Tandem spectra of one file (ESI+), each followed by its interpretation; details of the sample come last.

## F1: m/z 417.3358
153.054 100 C8H9O3+
193.086 21 C11H13O3+
71.086 15 C5H11+
57.070 15 C4H9+
134.096 15
151.075 15 C9H11O2+
200.092 14
417.334 14 C27H45O3+ (precursor)
398.268 13
179.070 13 C10H11O3+
137.060 12 C8H9O2+
167.070 8 C9H11O3+
85.101 8 C6H13+
207.102 7 C12H15O3+
143.081 7
83.085 7 C6H11+
69.070 6 C5H9+
399.269 6
Interpretation: Ion formula C27H45O3+; adduct and structure open. Confidence 1.00. Elutes at 593 s.

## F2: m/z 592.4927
279.231 100 C18H31O2+
81.070 95 C6H9+
95.085 91 C7H11+
109.101 65 C8H13+
67.054 62 C5H7+
123.117 42 C9H15+
137.132 23 C10H17+
135.117 18 C10H15+
261.221 18 C18H29O+
107.085 14 C8H11+
121.101 14
69.070 13 C5H9+
297.242 13 C18H33O3+
83.085 13 C6H11+
97.101 12 C7H13+
147.117 11 C11H15+
93.070 11 C7H9+
280.235 10
Interpretation: Likely formula C36H62O5 ([M+NH4]+, ion C36H66NO5+). Confidence 0.89. Elutes at 584 s.

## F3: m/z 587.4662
123.044 100 C7H7O2+
95.086 85 C7H11+
81.070 81 C6H9+
109.101 67 C8H13+
587.464 61 C37H63O5+ (precursor)
349.237 60 C21H33O4+
191.179 54 C14H23+
121.101 52
331.227 51 C21H31O3+
107.086 49 C8H11+
313.216 46 C21H29O2+
135.117 44 C10H15+
447.419 35 C30H55O2+
569.454 33
295.205 29 C21H27O+
221.116 29 C13H17O3+
203.107 27 C13H15O2+
308.295 26
Interpretation: Ion formula C37H63O5+; adduct and structure open. Confidence 0.99. Elutes at 617 s.

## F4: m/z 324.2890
62.060 100 C2H8NO+
324.289 19 C20H38NO2+ (precursor)
95.085 9 C7H11+
81.070 8 C6H9+
67.054 6 C5H7+
109.101 6 C8H13+
306.279 4 C20H36NO+
307.262 4 C20H35O2+
Interpretation: Ion formula C20H38NO2+; adduct and structure open. Class: Organonitrogen compounds. Confidence 1.00. Elutes at 593 s.

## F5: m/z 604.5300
306.279 100 C20H36NO+
324.289 34 C20H38NO2+
62.060 30 C2H8NO+
307.284 12
95.085 8 C7H11+
81.070 7 C6H9+
109.101 5 C8H13+
69.070 5 C5H9+
604.538 5
67.054 5 C5H7+
83.085 5 C6H11+
Interpretation: Ion formula C38H70NO4+; adduct and structure open. Another ion of the same compound would help confirm this. Confidence 0.93. Elutes at 590 s.

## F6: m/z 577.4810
81.070 100 C6H9+
95.085 91 C7H11+
109.101 62 C8H13+
67.054 60 C5H7+
279.231 55 C18H31O2+
123.117 42 C9H15+
83.085 39 C6H11+
69.070 37 C5H9+
97.101 36 C7H13+
121.101 23
306.279 22
57.070 22 C4H9+
263.237 22 C18H31O+
71.086 20 C5H11+
135.117 20 C10H15+
147.117 19 C11H15+
107.085 19 C8H11+
299.257 18 C18H35O3+
Interpretation: Best ion formula, uncertain: C36H65O5+. Another ion of the same compound would help confirm this. Confidence 0.69. Elutes at 598 s.

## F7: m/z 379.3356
69.070 100 C5H9+
83.085 27 C6H11+
57.070 19 C4H9+
379.335 17 C28H43+ (precursor)
145.101 17 C11H13+
159.117 15 C12H15+
125.132 11 C9H17+
81.070 10 C6H9+
95.085 10 C7H11+
253.195 8 C19H25+
107.085 7 C8H11+
133.101 6 C10H13+
147.117 6 C11H15+
109.101 6 C8H13+
199.148 5 C15H19+
121.101 5
157.101 5 C12H13+
123.117 5 C9H15+
Interpretation: Ion formula C28H43+; adduct and structure open. Class: Steroids and steroid derivatives. Confidence 1.00. Elutes at 604 s.
Possible structures (probability): 0.26 Ergosterol, CC(C)C(C)C=CC(C)C1CCC2C3=CC=C4CC(O)CCC4(C)C3CCC21C as [M+H-H2O]+; 0.08 CC(C)C(C)C=CC(C)C1CCC2C3C(O)C=C4CC(O)CCC4(C)C3CCC12C as [M+H-2H2O]+; 0.04 CC1=C(C=CC2=CCCC3(C)C2CCC3C(C)C=CC(C)C(C)C)CC(O)CC1 as [M+H-H2O]+; 0.03 ergosta-7,22-diene-3beta,6beta-diol, CC(C)C(C)C=CC(C)C1CCC2C3=CC(O)C4CC(O)CCC4(C)C3CCC21C as [M+H-2H2O]+; 0.59 not listed

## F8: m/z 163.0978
122.071 100 C6H8N3+
163.098 95 C8H11N4+ (precursor)
123.079 59 C6H9N3+•
82.053 54
81.045 44 C4H5N2+
54.034 43 C3H4N+
140.082 28
136.087 27 C7H10N3+
121.064 11 C6H7N3+•
95.060 9 C5H7N2+
123.055 7
107.085 6
120.056 6 C6H6N3+
93.070 5
117.070 5
123.045 4
135.081 4
Interpretation: Ion formula C8H11N4+; adduct and structure open. Confidence 1.00. Elutes at 588 s.

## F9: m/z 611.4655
123.044 100 C7H7O2+
95.085 87 C7H11+
81.070 83 C6H9+
109.101 65 C8H13+
349.237 59 C21H33O4+
121.101 55
107.085 53 C8H11+
611.466 47 C39H63O5+ (precursor)
135.117 46 C10H15+
331.226 43 C21H31O3+
191.179 40 C14H23+
313.216 39 C21H29O2+
119.085 31 C9H11+
471.419 31 C32H55O2+
221.117 28 C13H17O3+
593.456 26 C39H61O4+
93.070 26 C7H9+
295.205 25 C21H27O+
Interpretation: Best ion formula, uncertain: C39H63O5+. Another ion of the same compound would help confirm this. Confidence 0.78. Elutes at 591 s.

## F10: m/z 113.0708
83.060 100 C4H7N2+
54.034 11 C3H4N+
69.034 11 C4H5O+
113.071 8 C5H9N2O+ (precursor)
70.065 5 C4H8N+
96.081 5
95.060 4 C5H7N2+
Interpretation: Ion formula C5H9N2O+; adduct and structure open. Confidence 1.00. Elutes at 592 s.

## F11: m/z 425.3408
425.341 100 C29H45O2+ (precursor)
85.065 81 C5H9O+
69.070 76 C5H9+
301.216 40 C20H29O2+
113.060 39 C6H9O2+
173.096 21 C12H13O+
83.085 20 C6H11+
57.070 14 C4H9+
407.331 10 C29H43O+
55.055 10 C4H7+
269.190 10 C19H25O+
187.112 8 C13H15O+
125.132 8 C9H17+
161.096 7 C11H13O+
393.315 7 C28H41O+
107.085 7 C8H11+
81.070 6 C6H9+
95.085 6 C7H11+
Interpretation: Likely formula C29H44O2 ([M+H]+, ion C29H45O2+). Confidence 0.81. Elutes at 596 s.

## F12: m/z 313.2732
313.273 100 C19H37O3+ (precursor)
57.070 37 C4H9+
71.086 31 C5H11+
85.101 19 C6H13+
95.085 18 C7H11+
81.070 13 C6H9+
57.034 12 C3H5O+
83.085 12 C6H11+
109.101 10 C8H13+
69.070 9 C5H9+
97.101 7 C7H13+
67.054 6 C5H7+
123.117 5 C9H15+
257.247 4 C16H33O2+
239.237 4 C16H31O+
55.055 3 C4H7+
89.060 2
273.075 2
Interpretation: Ion formula C19H37O3+; adduct and structure open. Confidence 1.00. Elutes at 602 s.

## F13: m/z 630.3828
630.382 100 C31H53N5NaO7+ (precursor)
81.070 44 C6H9+
95.085 40 C7H11+
109.101 32 C8H13+
67.054 28 C5H7+
107.085 22 C8H11+
93.070 21 C7H9+
121.101 19
119.085 18 C9H11+
133.101 18 C10H13+
69.070 17 C5H9+
123.044 17 C7H7O2+
293.212 16 C19H28NNa+•
353.266 15
135.117 15 C10H15+
147.117 14 C11H15+
125.096 14 C8H13O+
83.085 14 C6H11+
Interpretation: Likely formula C31H53N5O7 ([M+Na]+, ion C31H53N5NaO7+). Class: Peptidomimetics. Another ion of the same compound would help confirm this. Confidence 0.91. Elutes at 583 s.

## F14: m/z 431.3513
167.070 100 C9H11O3+
431.351 38 C28H47O3+ (precursor)
151.075 23 C9H11O2+
57.070 19 C4H9+
71.086 18 C5H11+
207.101 17 C12H15O3+
214.107 13
193.086 12 C11H13O3+
85.101 11 C6H13+
165.091 10 C10H13O2+
165.055 9 C9H9O3+
221.117 8 C13H17O3+
412.284 8
189.091 8 C12H13O2+
179.070 7 C10H11O3+
203.106 7 C13H15O2+
95.085 7 C7H11+
81.070 7 C6H9+
Interpretation: Ion formula C28H47O3+; adduct and structure open. Confidence 0.99. Elutes at 605 s.

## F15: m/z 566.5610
184.169 100 C11H22NO+
566.561 97 C35H72N3O2+ (precursor)
366.372 8 C24H48NO+
170.154 6 C10H20NO+
185.173 5
127.112 5 C8H15O+
Interpretation: Likely formula C35H71N3O2 ([M+H]+, ion C35H72N3O2+). Class: Fatty Acyls. Confidence 0.88. Elutes at 600 s.
Possible structures for C35H71N3O2 [M+H]+ (probability): 0.14 CCCCCCCCCCCCCCCCCCCC(=O)NCCCCNCCCNC(=O)CCCCCCC (in silico); 0.86 not listed

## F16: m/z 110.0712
110.071 100 C5H8N3+ (precursor)
69.045 15 C3H5N2+
68.050 9 C4H6N+
70.065 8 C4H8N+
83.060 4 C4H7N2+
93.045 2 C5H5N2+
94.065 2
82.065 1
56.050 1 C3H6N+
67.054 1
88.004 1
87.004 1
84.081 1
81.045 1 C4H5N2+
Interpretation: Ion formula C5H8N3+; adduct and structure open. Confidence 1.00. Elutes at 597 s.

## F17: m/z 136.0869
136.087 100 C7H10N3+ (precursor)
95.060 24 C5H7N2+
109.076 24 C6H9N2+
96.068 19
127.039 17
68.050 11 C4H6N+
109.028 9
96.056 6 C4H6N3+
93.045 5 C5H5N2+
134.071 5
110.071 4 C5H8N3+
54.034 4 C3H4N+
79.054 3 C6H7+
119.060 3 C7H7N2+
91.054 3
108.045 3
94.053 3 C5H6N2+•
81.070 2 C6H9+
Interpretation: Ion formula C7H10N3+; adduct and structure open. Confidence 1.00. Elutes at 609 s.

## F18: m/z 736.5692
276.268 100 C19H34N+
280.263 38 C18H34NO+
538.498 32 C37H64NO+
556.508 24 C37H66NO2+
259.242 16 C19H31+
95.085 15 C7H11+
81.070 15 C6H9+
69.070 13 C5H9+
510.503 12 C36H64N+
83.085 11 C6H11+
277.273 11
376.320 10 C24H42NO2+
97.101 10 C7H13+
294.279 9 C19H36NO+
133.101 9 C10H13+
109.101 8 C8H13+
539.501 8
394.331 8 C24H44NO3+
Interpretation: Likely formula C43H77NO8 ([M+H]+, ion C43H78NO8+). Confidence 0.94. Elutes at 598 s.

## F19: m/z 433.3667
167.070 100 C9H11O3+
151.075 61 C9H11O2+
57.070 41 C4H9+
97.101 39 C7H13+
83.085 38 C6H11+
71.086 36 C5H11+
69.070 36 C5H9+
111.117 32 C8H15+
433.365 21 C28H49O3+ (precursor)
85.101 21 C6H13+
166.062 17 C9H10O3+•
177.091 15 C11H13O2+
191.107 14 C12H15O2+
168.073 13
414.291 13
55.054 12 C4H7+
125.132 11 C9H17+
215.111 10
Interpretation: Likely formula C28H48O3 ([M+H]+, ion C28H49O3+). Class: Prenol lipids. Confidence 0.75. Elutes at 615 s.

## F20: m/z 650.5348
337.273 100 C21H37O3+
81.070 71 C6H9+
95.085 68 C7H11+
335.258 62 C21H35O3+
67.054 46 C5H7+
109.101 39 C8H13+
615.497 39 C39H67O5+
93.070 36 C7H9+
261.221 35 C18H29O+
121.101 31
107.086 29 C8H11+
69.070 28 C5H9+
135.117 27 C10H15+
597.487 27 C39H65O4+
306.279 26 C20H36NO+
243.211 23 C18H27+
83.085 22 C6H11+
149.132 21 C11H17+
Interpretation: Ion formula C39H72NO6+; adduct and structure open. Confidence 0.97. Elutes at 590 s.

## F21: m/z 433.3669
167.070 100 C9H11O3+
151.075 78 C9H11O2+
57.070 65 C4H9+
69.070 62 C5H9+
71.086 57 C5H11+
83.085 57 C6H11+
97.101 55 C7H13+
111.117 46 C8H15+
85.101 33 C6H13+
414.291 26
177.091 22 C11H13O2+
191.107 22 C12H15O2+
215.111 20
55.055 18 C4H7+
433.368 18 C28H49O3+ (precursor)
125.132 16 C9H17+
214.107 16
216.112 13
Interpretation: Best ion formula, uncertain: C28H49O3+. Another ion of the same compound would help confirm this. Confidence 0.57. Elutes at 583 s.

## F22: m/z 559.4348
123.044 100 C7H7O2+
95.085 83 C7H11+
81.070 75 C6H9+
109.101 68 C8H13+
559.434 64 C35H59O5+ (precursor)
349.237 60 C21H33O4+
121.101 50
191.179 50 C14H23+
331.226 49 C21H31O3+
107.085 48 C8H11+
135.117 45 C10H15+
313.216 43 C21H29O2+
295.205 31 C21H27O+
221.116 29 C13H17O3+
419.388 29 C28H51O2+
541.425 25 C35H57O4+
203.107 25 C13H15O2+
93.070 24 C7H9+
Interpretation: Ion formula C35H59O5+; adduct and structure open. Confidence 0.99. Elutes at 615 s.

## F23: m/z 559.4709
81.070 100 C6H9+
95.085 93 C7H11+
67.054 68 C5H7+
559.471 59 C36H63O4+ (precursor)
109.101 57 C8H13+
123.117 37 C9H15+
304.263 32
279.231 32 C18H31O2+
83.085 30 C6H11+
69.070 30 C5H9+
121.101 24
97.101 24 C7H13+
93.070 21 C7H9+
107.085 19 C8H11+
135.117 18 C10H15+
137.132 17 C10H17+
55.054 16 C4H7+
147.117 14 C11H15+
Interpretation: Best ion formula, uncertain: C36H63O4+. Confidence 0.82. Elutes at 597 s.

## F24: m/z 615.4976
615.497 100 C39H67O5+ (precursor)
81.070 22 C6H9+
95.085 21 C7H11+
67.054 15 C5H7+
109.101 13 C8H13+
93.070 12 C7H9+
69.070 11 C5H9+
121.101 11
107.085 11 C8H11+
119.085 10 C9H11+
135.117 10 C10H15+
597.487 10 C39H65O4+
83.085 10 C6H11+
133.101 9 C10H13+
105.070 8 C8H9+
161.132 8 C12H17+
145.101 8 C11H13+
147.117 7 C11H15+
Interpretation: Ion formula C39H67O5+; adduct and structure open. Confidence 0.99. May be an in-source fragment of F20. Elutes at 591 s.

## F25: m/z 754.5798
276.268 100 C19H34N+
280.263 44 C18H34NO+
538.498 27
556.507 24 C37H66NO2+
95.085 20 C7H11+
81.070 19 C6H9+
69.070 18 C5H9+
259.242 17 C19H31+
83.085 15 C6H11+
97.101 13 C7H13+
133.101 12 C10H13+
109.101 12 C8H13+
510.503 12 C36H64N+
574.518 11 C37H68NO3+
277.274 11
147.117 11 C11H15+
105.070 11 C8H9+
67.054 11 C5H7+
Interpretation: Likely formula C43H79NO9 ([M+H]+, ion C43H80NO9+). Confidence 0.91. Elutes at 598 s.

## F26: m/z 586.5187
308.294 100 C20H38NO+
304.263 96 C20H34NO+
62.060 66 C2H8NO+
322.274 30 C20H36NO2+
326.305 28 C20H40NO2+
109.101 28 C8H13+
306.279 26 C20H36NO+
586.519 26 C38H68NO3+ (precursor)
330.214 13
95.085 11 C7H11+
305.268 11
81.070 11 C6H9+
309.301 11
329.211 10
67.054 8 C5H7+
324.289 7 C20H38NO2+
261.221 7 C18H29O+
121.101 7
Interpretation: Best ion formula, uncertain: C38H68NO3+. Confidence 0.78. Elutes at 600 s.

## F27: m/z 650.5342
337.273 100 C21H37O3+
81.070 88 C6H9+
95.085 81 C7H11+
67.054 65 C5H7+
109.101 51 C8H13+
615.497 47 C39H67O5+
353.268 38 C21H37O4+
71.086 37 C5H11+
99.080 36 C6H11O+
69.070 32 C5H9+
93.070 32 C7H9+
121.101 31
261.221 31 C18H29O+
147.117 31 C11H15+
107.085 28 C8H11+
279.232 27 C18H31O2+
83.085 26 C6H11+
135.117 25 C10H15+
Interpretation: Ion formula C39H72NO6+; adduct and structure open. Confidence 0.97. Elutes at 612 s.

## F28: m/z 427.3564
427.357 100 C29H47O2+ (precursor)
95.085 37 C7H11+
69.070 33 C5H9+
57.070 29 C4H9+
409.347 26 C29H45O+
109.101 25 C8H13+
71.086 25 C5H11+
121.065 24 C8H9O+
81.070 24 C6H9+
85.101 24 C6H13+
83.085 22 C6H11+
173.096 21 C12H13O+
135.117 20 C10H15+
349.252 18
367.263 18
97.101 18 C7H13+
121.101 17
161.132 15 C12H17+
Interpretation: Ion formula C29H47O2+; adduct and structure open. Class: Steroids and steroid derivatives. Confidence 0.99. Elutes at 586 s.

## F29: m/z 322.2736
62.060 100 C2H8NO+
322.274 21 C20H36NO2+ (precursor)
95.085 11 C7H11+
81.070 10 C6H9+
67.054 8 C5H7+
93.070 6 C7H9+
107.086 6 C8H11+
121.101 6
109.101 6 C8H13+
243.211 6 C18H27+
261.221 5 C18H29O+
135.117 4 C10H15+
Interpretation: Ion formula C20H36NO2+; adduct and structure open. Class: Organonitrogen compounds. Confidence 1.00. Elutes at 605 s.

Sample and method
Organism or sample type: Alternaria
Acquired on: Q Exactive
Study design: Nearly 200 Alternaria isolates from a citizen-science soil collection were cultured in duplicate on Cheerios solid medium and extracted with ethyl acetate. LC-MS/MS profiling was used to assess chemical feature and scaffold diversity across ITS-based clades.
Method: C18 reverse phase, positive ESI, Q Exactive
Time: 3 weeks
Extract: ethyl acetate
Material: fungal culture extract
Dataset: Chemical and Genetic Fungal Diversity
